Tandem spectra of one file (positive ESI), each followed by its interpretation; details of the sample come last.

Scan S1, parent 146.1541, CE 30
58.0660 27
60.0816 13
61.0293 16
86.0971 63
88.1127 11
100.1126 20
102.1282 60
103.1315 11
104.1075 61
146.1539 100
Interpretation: The ion is C8H20NO+. Class: Organonitrogen compounds. tR 1.6 min.
Peaks: m/z 58.0660 C3H8N+ loss of C5H12O; m/z 60.0816 C3H10N+ loss of C5H10O; m/z 86.0971 C5H12N+ loss of C3H8O; m/z 88.1127 C5H14N+ loss of C3H6O; m/z 100.1126 C6H14N+ loss of C2H6O; m/z 102.1282 C6H16N+ loss of C2H4O; m/z 104.1075 C5H14NO+ loss of C3H6; m/z 146.1539 C8H20NO+ (precursor)

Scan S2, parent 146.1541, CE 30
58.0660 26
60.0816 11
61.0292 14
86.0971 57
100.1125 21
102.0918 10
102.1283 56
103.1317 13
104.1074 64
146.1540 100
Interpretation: The ion is C8H20NO+. Class: Organonitrogen compounds. tR 2.1 min.
Peaks: m/z 58.0660 C3H8N+ loss of C5H12O; m/z 60.0816 C3H10N+ loss of C5H10O; m/z 86.0971 C5H12N+ loss of C3H8O; m/z 100.1125 C6H14N+ loss of C2H6O; m/z 102.0918 C5H12NO+ loss of C3H8; m/z 102.1283 C6H16N+ loss of C2H4O; m/z 104.1074 C5H14NO+ loss of C3H6; m/z 146.1540 C8H20NO+ (precursor)

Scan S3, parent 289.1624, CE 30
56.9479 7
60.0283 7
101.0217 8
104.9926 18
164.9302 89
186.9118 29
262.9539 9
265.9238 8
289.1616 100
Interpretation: No annotation. tR 1.2 min.

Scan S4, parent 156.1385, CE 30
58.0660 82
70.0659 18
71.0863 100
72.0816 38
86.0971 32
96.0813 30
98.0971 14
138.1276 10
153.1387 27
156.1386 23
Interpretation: C9H18NO+; most likely C9H17NO as [M+H]+. No structure assigned. tR 1.3 min.
Peaks: m/z 58.0660 C3H8N+ loss of C6H10O; m/z 70.0659 C4H8N+ loss of C5H10O; m/z 71.0863 C5H11+ loss of C4H7NO; m/z 72.0816 C4H10N+ loss of C5H8O; m/z 86.0971 C5H12N+ loss of C4H6O; m/z 96.0813 C6H10N+ loss of C3H8O; m/z 98.0971 C6H12N+ loss of C3H6O; m/z 138.1276 C9H16N+ loss of H2O; m/z 156.1386 C9H18NO+ (precursor)

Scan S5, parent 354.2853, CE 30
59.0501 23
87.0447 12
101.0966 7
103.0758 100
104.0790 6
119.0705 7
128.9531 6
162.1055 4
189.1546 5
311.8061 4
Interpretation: C17H40NO6+; most likely C17H36O6 as [M+NH4]+. No structure assigned. Class: Organooxygen compounds. tR 1.4 min.
Peaks: m/z 59.0501 C3H7O+; m/z 87.0447 C4H7O2+; m/z 101.0966 C6H13O+; m/z 103.0758 C5H11O2+; m/z 119.0705 C5H11O3+
Structure candidates for C17H36O6 [M+NH4]+, most likely first: CCCCOCCOCCOCOCCOCCOCCCC 40%; something else 60%

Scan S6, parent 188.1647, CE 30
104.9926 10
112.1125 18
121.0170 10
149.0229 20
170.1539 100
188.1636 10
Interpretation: The ion is C10H22NO2+. tR 1.9 min.
Peaks: m/z 112.1125 C7H14N+ loss of C3H8O2; m/z 170.1539 C10H20NO+ loss of H2O; m/z 188.1636 C10H22NO2+ (precursor)

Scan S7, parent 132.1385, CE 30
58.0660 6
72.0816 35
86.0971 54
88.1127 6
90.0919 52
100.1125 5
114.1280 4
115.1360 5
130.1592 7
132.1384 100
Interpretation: The ion is C7H18NO+. Class: Organonitrogen compounds. tR 1.3 min.
Peaks: m/z 58.0660 C3H8N+ loss of C4H10O; m/z 72.0816 C4H10N+ loss of C3H8O; m/z 86.0971 C5H12N+ loss of C2H6O; m/z 88.1127 C5H14N+ loss of C2H4O; m/z 90.0919 C4H12NO+ loss of C3H6; m/z 100.1125 C6H14N+ loss of CH4O; m/z 114.1280 C7H16N+ loss of H2O; m/z 132.1384 C7H18NO+ (precursor)

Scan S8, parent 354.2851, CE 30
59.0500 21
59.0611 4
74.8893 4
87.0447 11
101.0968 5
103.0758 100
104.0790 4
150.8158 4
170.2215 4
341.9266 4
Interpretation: C17H40NO6+; most likely C17H36O6 as [M+NH4]+. No structure assigned. Class: Organooxygen compounds. tR 0.8 min.
Peaks: m/z 59.0500 C3H7O+; m/z 87.0447 C4H7O2+; m/z 101.0968 C6H13O+; m/z 103.0758 C5H11O2+
Structure candidates for C17H36O6 [M+NH4]+, most likely first: CCCCOCCOCCOCOCCOCCOCCCC 40%; something else 60%

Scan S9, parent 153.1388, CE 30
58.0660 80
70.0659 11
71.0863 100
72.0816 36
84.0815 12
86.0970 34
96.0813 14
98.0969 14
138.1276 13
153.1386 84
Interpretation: The ion is C9H17N2+. tR 1.3 min.
Peaks: m/z 58.0660 C3H8N+ loss of C6H9N; m/z 70.0659 C4H8N+ loss of C5H9N; m/z 71.0863 C5H11+ loss of C4H6N2; m/z 72.0816 C4H10N+ loss of C5H7N; m/z 84.0815 C5H10N+ loss of C4H7N; m/z 86.0970 C5H12N+ loss of C4H5N; m/z 96.0813 C6H10N+ loss of C3H7N; m/z 98.0969 C6H12N+ loss of C3H5N; m/z 153.1386 C9H17N2+ (precursor)

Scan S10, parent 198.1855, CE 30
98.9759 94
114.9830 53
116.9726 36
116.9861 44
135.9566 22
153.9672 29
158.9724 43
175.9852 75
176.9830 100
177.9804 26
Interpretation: No annotation. tR 1.4 min.

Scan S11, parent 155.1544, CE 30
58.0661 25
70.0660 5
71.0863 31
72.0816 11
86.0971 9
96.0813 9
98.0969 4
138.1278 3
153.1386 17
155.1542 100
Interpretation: The ion is C9H19N2+. tR 2.1 min.
Peaks: m/z 58.0661 C3H8N+ loss of C6H11N; m/z 70.0660 C4H8N+ loss of C5H11N; m/z 71.0863 C5H11+ loss of C4H8N2; m/z 72.0816 C4H10N+ loss of C5H9N; m/z 86.0971 C5H12N+ loss of C4H7N; m/z 96.0813 C6H10N+ loss of C3H9N; m/z 98.0969 C6H12N+ loss of C3H7N; m/z 138.1278 C9H16N+ loss of NH3; m/z 155.1542 C9H19N2+ (precursor)

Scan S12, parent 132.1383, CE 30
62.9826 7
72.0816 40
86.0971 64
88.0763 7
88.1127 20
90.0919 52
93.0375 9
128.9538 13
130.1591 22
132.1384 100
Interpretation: The ion is C7H18NO+. Class: Organonitrogen compounds. tR 1.1 min.
Peaks: m/z 72.0816 C4H10N+ loss of C3H8O; m/z 86.0971 C5H12N+ loss of C2H6O; m/z 88.0763 C4H10NO+ loss of C3H8; m/z 88.1127 C5H14N+ loss of C2H4O; m/z 90.0919 C4H12NO+ loss of C3H6; m/z 132.1384 C7H18NO+ (precursor)
Structure candidates for C7H18NO [M]+, most likely first: hydroxy-methyl-dipropylazanium, CCC[N+](C)(O)CCC 16%; 2-hydroxyethyl-dimethyl-propylazanium, CCC[N+](C)(C)CCO 9%; something else 75%

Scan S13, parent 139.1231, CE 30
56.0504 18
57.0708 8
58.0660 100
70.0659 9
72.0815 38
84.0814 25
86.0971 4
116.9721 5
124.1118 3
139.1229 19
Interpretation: The ion is C8H15N2+. tR 1.4 min.
Peaks: m/z 56.0504 C3H6N+ loss of C5H9N; m/z 57.0708 C4H9+ loss of C4H6N2; m/z 58.0660 C3H8N+ loss of C5H7N; m/z 70.0659 C4H8N+ loss of C4H7N; m/z 72.0815 C4H10N+ loss of C4H5N; m/z 84.0814 C5H10N+ loss of C3H5N; m/z 139.1229 C8H15N2+ (precursor)

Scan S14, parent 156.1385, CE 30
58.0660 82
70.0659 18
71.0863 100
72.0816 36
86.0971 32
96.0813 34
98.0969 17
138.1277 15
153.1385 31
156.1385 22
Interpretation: C9H18NO+; most likely C9H17NO as [M+H]+. No structure assigned. tR 1.5 min.
Peaks: m/z 58.0660 C3H8N+ loss of C6H10O; m/z 70.0659 C4H8N+ loss of C5H10O; m/z 71.0863 C5H11+ loss of C4H7NO; m/z 72.0816 C4H10N+ loss of C5H8O; m/z 86.0971 C5H12N+ loss of C4H6O; m/z 96.0813 C6H10N+ loss of C3H8O; m/z 98.0969 C6H12N+ loss of C3H6O; m/z 138.1277 C9H16N+ loss of H2O; m/z 156.1385 C9H18NO+ (precursor)

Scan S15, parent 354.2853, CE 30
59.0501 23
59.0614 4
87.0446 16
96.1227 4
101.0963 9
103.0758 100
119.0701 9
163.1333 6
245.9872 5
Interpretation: C17H40NO6+; most likely C17H36O6 as [M+NH4]+. No structure assigned. Class: Organooxygen compounds. tR 1.8 min.
Peaks: m/z 59.0501 C3H7O+; m/z 87.0446 C4H7O2+; m/z 101.0963 C6H13O+; m/z 103.0758 C5H11O2+; m/z 119.0701 C5H11O3+; m/z 163.1333 C8H19O3+
Structure candidates for C17H36O6 [M+NH4]+, most likely first: CCCCOCCOCCOCOCCOCCOCCCC 41%; something else 59%

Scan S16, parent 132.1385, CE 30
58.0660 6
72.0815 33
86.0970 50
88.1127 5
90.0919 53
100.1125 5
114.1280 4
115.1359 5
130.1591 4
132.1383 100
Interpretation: The ion is C7H18NO+. Class: Organonitrogen compounds. tR 1.5 min.
Peaks: m/z 58.0660 C3H8N+ loss of C4H10O; m/z 72.0815 C4H10N+ loss of C3H8O; m/z 86.0970 C5H12N+ loss of C2H6O; m/z 88.1127 C5H14N+ loss of C2H4O; m/z 90.0919 C4H12NO+ loss of C3H6; m/z 100.1125 C6H14N+ loss of CH4O; m/z 114.1280 C7H16N+ loss of H2O; m/z 132.1383 C7H18NO+ (precursor)

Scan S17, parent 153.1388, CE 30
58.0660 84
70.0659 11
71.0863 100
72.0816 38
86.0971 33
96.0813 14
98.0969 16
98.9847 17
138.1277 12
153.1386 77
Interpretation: The ion is C9H17N2+. tR 1.7 min.
Peaks: m/z 58.0660 C3H8N+ loss of C6H9N; m/z 70.0659 C4H8N+ loss of C5H9N; m/z 71.0863 C5H11+ loss of C4H6N2; m/z 72.0816 C4H10N+ loss of C5H7N; m/z 86.0971 C5H12N+ loss of C4H5N; m/z 96.0813 C6H10N+ loss of C3H7N; m/z 98.0969 C6H12N+ loss of C3H5N; m/z 153.1386 C9H17N2+ (precursor)

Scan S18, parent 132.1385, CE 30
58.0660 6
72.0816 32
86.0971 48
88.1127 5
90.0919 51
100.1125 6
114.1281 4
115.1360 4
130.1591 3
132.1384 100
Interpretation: The ion is C7H18NO+. Class: Organonitrogen compounds. tR 2.1 min.
Peaks: m/z 58.0660 C3H8N+ loss of C4H10O; m/z 72.0816 C4H10N+ loss of C3H8O; m/z 86.0971 C5H12N+ loss of C2H6O; m/z 88.1127 C5H14N+ loss of C2H4O; m/z 90.0919 C4H12NO+ loss of C3H6; m/z 100.1125 C6H14N+ loss of CH4O; m/z 114.1281 C7H16N+ loss of H2O; m/z 132.1384 C7H18NO+ (precursor)

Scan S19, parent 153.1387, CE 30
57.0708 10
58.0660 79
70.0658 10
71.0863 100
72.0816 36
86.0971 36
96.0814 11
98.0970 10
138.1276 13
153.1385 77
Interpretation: The ion is C9H17N2+. tR 1.5 min.
Peaks: m/z 57.0708 C4H9+ loss of C5H8N2; m/z 58.0660 C3H8N+ loss of C6H9N; m/z 70.0658 C4H8N+ loss of C5H9N; m/z 71.0863 C5H11+ loss of C4H6N2; m/z 72.0816 C4H10N+ loss of C5H7N; m/z 86.0971 C5H12N+ loss of C4H5N; m/z 96.0814 C6H10N+ loss of C3H7N; m/z 98.0970 C6H12N+ loss of C3H5N; m/z 153.1385 C9H17N2+ (precursor)

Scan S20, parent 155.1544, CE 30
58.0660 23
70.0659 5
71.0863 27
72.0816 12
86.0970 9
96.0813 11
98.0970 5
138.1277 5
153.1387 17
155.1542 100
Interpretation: The ion is C9H19N2+. tR 1.2 min.
Peaks: m/z 58.0660 C3H8N+ loss of C6H11N; m/z 70.0659 C4H8N+ loss of C5H11N; m/z 71.0863 C5H11+ loss of C4H8N2; m/z 72.0816 C4H10N+ loss of C5H9N; m/z 86.0970 C5H12N+ loss of C4H7N; m/z 96.0813 C6H10N+ loss of C3H9N; m/z 98.0970 C6H12N+ loss of C3H7N; m/z 138.1277 C9H16N+ loss of NH3; m/z 155.1542 C9H19N2+ (precursor)

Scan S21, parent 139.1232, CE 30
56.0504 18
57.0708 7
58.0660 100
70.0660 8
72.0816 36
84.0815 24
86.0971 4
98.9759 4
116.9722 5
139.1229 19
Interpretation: The ion is C8H15N2+. tR 1.8 min.
Peaks: m/z 56.0504 C3H6N+ loss of C5H9N; m/z 57.0708 C4H9+ loss of C4H6N2; m/z 58.0660 C3H8N+ loss of C5H7N; m/z 70.0660 C4H8N+ loss of C4H7N; m/z 72.0816 C4H10N+ loss of C4H5N; m/z 84.0815 C5H10N+ loss of C3H5N; m/z 86.0971 C5H12N+ loss of C3H3N; m/z 139.1229 C8H15N2+ (precursor)

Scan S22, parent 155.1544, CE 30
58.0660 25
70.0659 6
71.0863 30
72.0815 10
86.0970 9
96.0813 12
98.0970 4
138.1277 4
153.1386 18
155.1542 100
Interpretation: The ion is C9H19N2+. tR 1.4 min.
Peaks: m/z 58.0660 C3H8N+ loss of C6H11N; m/z 70.0659 C4H8N+ loss of C5H11N; m/z 71.0863 C5H11+ loss of C4H8N2; m/z 72.0815 C4H10N+ loss of C5H9N; m/z 86.0970 C5H12N+ loss of C4H7N; m/z 96.0813 C6H10N+ loss of C3H9N; m/z 98.0970 C6H12N+ loss of C3H7N; m/z 138.1277 C9H16N+ loss of NH3; m/z 155.1542 C9H19N2+ (precursor)

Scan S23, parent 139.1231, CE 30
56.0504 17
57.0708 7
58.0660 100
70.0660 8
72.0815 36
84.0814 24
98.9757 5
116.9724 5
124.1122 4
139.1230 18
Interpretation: The ion is C8H15N2+. tR 2.0 min.
Peaks: m/z 56.0504 C3H6N+ loss of C5H9N; m/z 57.0708 C4H9+ loss of C4H6N2; m/z 58.0660 C3H8N+ loss of C5H7N; m/z 70.0660 C4H8N+ loss of C4H7N; m/z 72.0815 C4H10N+ loss of C4H5N; m/z 84.0814 C5H10N+ loss of C3H5N; m/z 139.1230 C8H15N2+ (precursor)

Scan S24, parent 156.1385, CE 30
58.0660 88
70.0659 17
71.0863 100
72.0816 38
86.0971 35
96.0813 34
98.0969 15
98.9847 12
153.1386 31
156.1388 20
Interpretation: C9H18NO+; most likely C9H17NO as [M+H]+. No structure assigned. tR 2.0 min.
Peaks: m/z 58.0660 C3H8N+ loss of C6H10O; m/z 70.0659 C4H8N+ loss of C5H10O; m/z 71.0863 C5H11+ loss of C4H7NO; m/z 72.0816 C4H10N+ loss of C5H8O; m/z 86.0971 C5H12N+ loss of C4H6O; m/z 96.0813 C6H10N+ loss of C3H8O; m/z 98.0969 C6H12N+ loss of C3H6O; m/z 156.1388 C9H18NO+ (precursor)

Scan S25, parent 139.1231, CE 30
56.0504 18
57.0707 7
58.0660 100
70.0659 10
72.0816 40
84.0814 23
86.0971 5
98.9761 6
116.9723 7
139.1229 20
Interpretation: The ion is C8H15N2+. tR 0.8 min.
Peaks: m/z 56.0504 C3H6N+ loss of C5H9N; m/z 57.0707 C4H9+ loss of C4H6N2; m/z 58.0660 C3H8N+ loss of C5H7N; m/z 70.0659 C4H8N+ loss of C4H7N; m/z 72.0816 C4H10N+ loss of C4H5N; m/z 84.0814 C5H10N+ loss of C3H5N; m/z 86.0971 C5H12N+ loss of C3H3N; m/z 139.1229 C8H15N2+ (precursor)

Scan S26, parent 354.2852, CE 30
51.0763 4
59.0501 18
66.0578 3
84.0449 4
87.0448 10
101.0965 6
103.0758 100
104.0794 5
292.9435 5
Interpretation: C17H40NO6+; most likely C17H36O6 as [M+NH4]+. No structure assigned. Class: Organooxygen compounds. tR 1.6 min.
Peaks: m/z 59.0501 C3H7O+; m/z 87.0448 C4H7O2+; m/z 101.0965 C6H13O+; m/z 103.0758 C5H11O2+
Structure candidates for C17H36O6 [M+NH4]+, most likely first: CCCCOCCOCCOCOCCOCCOCCCC 40%; something else 60%

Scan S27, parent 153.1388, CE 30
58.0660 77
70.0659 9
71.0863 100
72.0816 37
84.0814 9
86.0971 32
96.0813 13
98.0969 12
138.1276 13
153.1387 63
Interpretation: The ion is C9H17N2+. tR 1.9 min.
Peaks: m/z 58.0660 C3H8N+ loss of C6H9N; m/z 70.0659 C4H8N+ loss of C5H9N; m/z 71.0863 C5H11+ loss of C4H6N2; m/z 72.0816 C4H10N+ loss of C5H7N; m/z 84.0814 C5H10N+ loss of C4H7N; m/z 86.0971 C5H12N+ loss of C4H5N; m/z 96.0813 C6H10N+ loss of C3H7N; m/z 98.0969 C6H12N+ loss of C3H5N; m/z 153.1387 C9H17N2+ (precursor)

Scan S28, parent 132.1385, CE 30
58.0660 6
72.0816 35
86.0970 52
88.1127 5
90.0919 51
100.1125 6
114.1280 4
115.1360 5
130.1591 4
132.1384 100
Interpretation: The ion is C7H18NO+. Class: Organonitrogen compounds. tR 1.9 min.
Peaks: m/z 58.0660 C3H8N+ loss of C4H10O; m/z 72.0816 C4H10N+ loss of C3H8O; m/z 86.0970 C5H12N+ loss of C2H6O; m/z 88.1127 C5H14N+ loss of C2H4O; m/z 90.0919 C4H12NO+ loss of C3H6; m/z 100.1125 C6H14N+ loss of CH4O; m/z 114.1280 C7H16N+ loss of H2O; m/z 132.1384 C7H18NO+ (precursor)

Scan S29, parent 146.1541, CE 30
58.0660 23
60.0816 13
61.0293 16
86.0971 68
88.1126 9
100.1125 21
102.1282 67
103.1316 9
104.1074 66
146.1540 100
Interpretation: The ion is C8H20NO+. Class: Organonitrogen compounds. tR 1.9 min.
Peaks: m/z 58.0660 C3H8N+ loss of C5H12O; m/z 60.0816 C3H10N+ loss of C5H10O; m/z 86.0971 C5H12N+ loss of C3H8O; m/z 88.1126 C5H14N+ loss of C3H6O; m/z 100.1125 C6H14N+ loss of C2H6O; m/z 102.1282 C6H16N+ loss of C2H4O; m/z 104.1074 C5H14NO+ loss of C3H6; m/z 146.1540 C8H20NO+ (precursor)

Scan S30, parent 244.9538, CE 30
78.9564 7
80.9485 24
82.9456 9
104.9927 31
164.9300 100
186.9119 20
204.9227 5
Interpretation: Unknown. tR 1.1 min.

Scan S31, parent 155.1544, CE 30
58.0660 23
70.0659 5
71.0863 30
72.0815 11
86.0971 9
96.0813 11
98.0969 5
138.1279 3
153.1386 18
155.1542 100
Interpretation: The ion is C9H19N2+. tR 2.0 min.
Peaks: m/z 58.0660 C3H8N+ loss of C6H11N; m/z 70.0659 C4H8N+ loss of C5H11N; m/z 71.0863 C5H11+ loss of C4H8N2; m/z 72.0815 C4H10N+ loss of C5H9N; m/z 86.0971 C5H12N+ loss of C4H7N; m/z 96.0813 C6H10N+ loss of C3H9N; m/z 98.0969 C6H12N+ loss of C3H7N; m/z 138.1279 C9H16N+ loss of NH3; m/z 155.1542 C9H19N2+ (precursor)

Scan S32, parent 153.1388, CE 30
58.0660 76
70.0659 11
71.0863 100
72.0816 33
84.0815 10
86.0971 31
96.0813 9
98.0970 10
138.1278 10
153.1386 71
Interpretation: The ion is C9H17N2+. tR 2.2 min.
Peaks: m/z 58.0660 C3H8N+ loss of C6H9N; m/z 70.0659 C4H8N+ loss of C5H9N; m/z 71.0863 C5H11+ loss of C4H6N2; m/z 72.0816 C4H10N+ loss of C5H7N; m/z 84.0815 C5H10N+ loss of C4H7N; m/z 86.0971 C5H12N+ loss of C4H5N; m/z 96.0813 C6H10N+ loss of C3H7N; m/z 98.0970 C6H12N+ loss of C3H5N; m/z 153.1386 C9H17N2+ (precursor)

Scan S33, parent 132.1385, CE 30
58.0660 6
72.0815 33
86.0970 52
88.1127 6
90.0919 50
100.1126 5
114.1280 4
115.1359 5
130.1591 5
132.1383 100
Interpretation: The ion is C7H18NO+. Class: Organonitrogen compounds. tR 1.7 min.
Peaks: m/z 58.0660 C3H8N+ loss of C4H10O; m/z 72.0815 C4H10N+ loss of C3H8O; m/z 86.0970 C5H12N+ loss of C2H6O; m/z 88.1127 C5H14N+ loss of C2H4O; m/z 90.0919 C4H12NO+ loss of C3H6; m/z 100.1126 C6H14N+ loss of CH4O; m/z 114.1280 C7H16N+ loss of H2O; m/z 132.1383 C7H18NO+ (precursor)

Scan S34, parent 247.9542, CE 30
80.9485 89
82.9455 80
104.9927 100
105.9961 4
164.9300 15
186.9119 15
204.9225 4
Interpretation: Not annotated. tR 1.0 min.

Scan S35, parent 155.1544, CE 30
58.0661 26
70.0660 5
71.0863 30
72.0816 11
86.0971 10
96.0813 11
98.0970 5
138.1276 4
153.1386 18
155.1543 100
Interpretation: The ion is C9H19N2+. tR 1.8 min.
Peaks: m/z 58.0661 C3H8N+ loss of C6H11N; m/z 70.0660 C4H8N+ loss of C5H11N; m/z 71.0863 C5H11+ loss of C4H8N2; m/z 72.0816 C4H10N+ loss of C5H9N; m/z 86.0971 C5H12N+ loss of C4H7N; m/z 96.0813 C6H10N+ loss of C3H9N; m/z 98.0970 C6H12N+ loss of C3H7N; m/z 138.1276 C9H16N+ loss of NH3; m/z 155.1543 C9H19N2+ (precursor)

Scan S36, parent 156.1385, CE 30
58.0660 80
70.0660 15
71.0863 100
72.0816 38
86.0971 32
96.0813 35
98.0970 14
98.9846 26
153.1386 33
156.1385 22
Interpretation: C9H18NO+; most likely C9H17NO as [M+H]+. No structure assigned. tR 1.7 min.
Peaks: m/z 58.0660 C3H8N+ loss of C6H10O; m/z 70.0660 C4H8N+ loss of C5H10O; m/z 71.0863 C5H11+ loss of C4H7NO; m/z 72.0816 C4H10N+ loss of C5H8O; m/z 86.0971 C5H12N+ loss of C4H6O; m/z 96.0813 C6H10N+ loss of C3H8O; m/z 98.0970 C6H12N+ loss of C3H6O; m/z 156.1385 C9H18NO+ (precursor)

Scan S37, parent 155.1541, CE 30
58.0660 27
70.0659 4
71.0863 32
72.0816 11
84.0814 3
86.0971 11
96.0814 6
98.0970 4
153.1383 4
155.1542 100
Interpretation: The ion is C9H19N2+. tR 1.0 min.
Peaks: m/z 58.0660 C3H8N+ loss of C6H11N; m/z 70.0659 C4H8N+ loss of C5H11N; m/z 71.0863 C5H11+ loss of C4H8N2; m/z 72.0816 C4H10N+ loss of C5H9N; m/z 84.0814 C5H10N+ loss of C4H9N; m/z 86.0971 C5H12N+ loss of C4H7N; m/z 96.0814 C6H10N+ loss of C3H9N; m/z 98.0970 C6H12N+ loss of C3H7N; m/z 155.1542 C9H19N2+ (precursor)

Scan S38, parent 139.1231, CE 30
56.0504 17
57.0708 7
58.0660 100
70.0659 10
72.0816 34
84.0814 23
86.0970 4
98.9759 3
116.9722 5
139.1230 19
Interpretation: The ion is C8H15N2+. tR 1.6 min.
Peaks: m/z 56.0504 C3H6N+ loss of C5H9N; m/z 57.0708 C4H9+ loss of C4H6N2; m/z 58.0660 C3H8N+ loss of C5H7N; m/z 70.0659 C4H8N+ loss of C4H7N; m/z 72.0816 C4H10N+ loss of C4H5N; m/z 84.0814 C5H10N+ loss of C3H5N; m/z 139.1230 C8H15N2+ (precursor)

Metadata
Organism or sample type: Homo sapiens
Mass spectrometer: Thermo Q Exactive Orbitrap
Material: cultured cells
Strain: K562
Genotype: IFITM3 overexpression
Run details: group: K562 Oe-IFITM3; chromatography: Reversed phase; ACQUITY UPLC HSS T3 (150 x 2.1mm,1.8um)
Data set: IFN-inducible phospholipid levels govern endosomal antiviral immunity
